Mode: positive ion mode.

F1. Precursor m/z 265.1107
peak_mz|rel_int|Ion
122.070|100|C6H8N3+
144.046|40|C6H10NOS+
143.017|21|
161.027|18|
155.017|9|
123.072|9|
98.973|8|
81.044|7|C4H5N2+
119.017|7|
173.031|6|
145.049|6|
203.038|6|C9H7N4S+ loss of C3H10O
136.061|6|
185.029|5|
162.030|4|
221.050|4|
158.996|4|
113.023|4|
152.057|4|
97.027|4|
131.014|4|
116.986|4|
Assignment: The ion is C12H17N4OS+. Estimated probability 0.97. Elutes at 0.2 min.

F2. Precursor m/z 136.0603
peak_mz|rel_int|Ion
119.034|100|C5H3N4+ loss of NH3
110.034|45|
136.060|26|C5H6N5+ precursor
92.023|20|C4H2N3+ loss of CH4N2
93.044|16|
94.039|15|C4H4N3+ loss of CH2N2
120.038|8|
121.038|7|
109.055|7|
82.041|5|
Assignment: The ion is C5H6N5+. Class: Imidazopyrimidines. Estimated probability 1.00. Elutes at 0.3 min.

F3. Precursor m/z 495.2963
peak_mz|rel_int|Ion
495.296|100|C23H44N4NaO4S+ precursor
466.269|33|C22H41N3NaO4S+ loss of CH3N
478.269|13|C23H41N3NaO4S+ loss of NH3
421.211|11|C20H34N2NaO4S+ loss of C3H10N2
155.115|10|
225.089|10|
467.272|8|
452.254|7|C21H39N3NaO4S+ loss of C2H5N
479.271|6|
112.110|5|C7H14N+
271.096|4|
350.173|4|C17H29NNaO3S+
100.075|4|C5H10NO+
213.091|4|
453.257|3|
422.210|3|
129.138|3|C7H17N2+
229.200|3|C11H25N4O+
351.179|3|C15H28N4NaO2S+
253.084|3|
368.185|2|
324.164|2|
Assignment: Level 4: C23H44N4O4S | [M+Na]+. Elutes at 2.8 min.

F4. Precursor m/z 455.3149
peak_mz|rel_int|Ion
159.115|100|C12H15+
175.147|56|C13H19+
185.132|53|C14H17+
187.147|51|C14H19+
437.305|49|
133.100|45|C10H13+
163.145|40|
173.131|39|C13H17+
119.084|37|C9H11+
149.131|36|C11H17+
203.140|33|C14H19O+
161.131|31|C12H17+
107.084|28|C8H11+
157.098|28|
145.100|28|C11H13+
455.315|26|C29H43O4+ precursor
231.136|26|C15H19O2+
147.116|26|C11H15+
201.164|23|
189.163|23|C14H21+
135.115|22|C10H15+
171.116|21|C13H15+
Assignment: The ion is C29H43O4+. Estimated probability 0.99. Elutes at 5.1 min.

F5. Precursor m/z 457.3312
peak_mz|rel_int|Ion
149.095|100|C10H13O+
185.130|33|C14H17+
187.147|33|C14H19+
439.319|32|C29H43O3+ loss of H2O
411.325|30|
233.154|27|
189.163|26|C14H21+
175.146|26|C13H19+
161.131|22|C12H17+
109.100|20|C8H13+
133.098|19|
199.148|18|C15H19+
231.137|18|C15H19O2+
159.116|17|C12H15+
119.084|16|C9H11+
193.158|16|C13H21O+
421.310|16|
121.100|15|C9H13+
147.114|15|
145.100|15|C11H13+
393.315|14|
135.113|14|
Assignment: Ion C29H45O4+, likely [M+H]+ of C29H44O4; structure open. Estimated probability 0.86. Elutes at 6.3 min.
Ranked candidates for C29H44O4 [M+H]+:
  30-Norhederagenin, C=C1CCC2(C(=O)O)CCC3(C)C(=CCC4C5(C)CCC(O)C(C)(CO)C5CCC43C)C2C1 (11%)
  CC(C)=CCCC1=C2C(CC3(C)C2CC(O)C2C4(C)CCC(O)C(C)C4CCC23C)OC1=O (4%)
  something else (85%)

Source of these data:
Sample origin: Mus musculus
Instrument: maXis
Study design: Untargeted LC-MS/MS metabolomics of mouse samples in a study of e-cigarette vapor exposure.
Extract: methanol
Method: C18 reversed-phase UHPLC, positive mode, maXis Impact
Project: SEED - - E-cig
Repository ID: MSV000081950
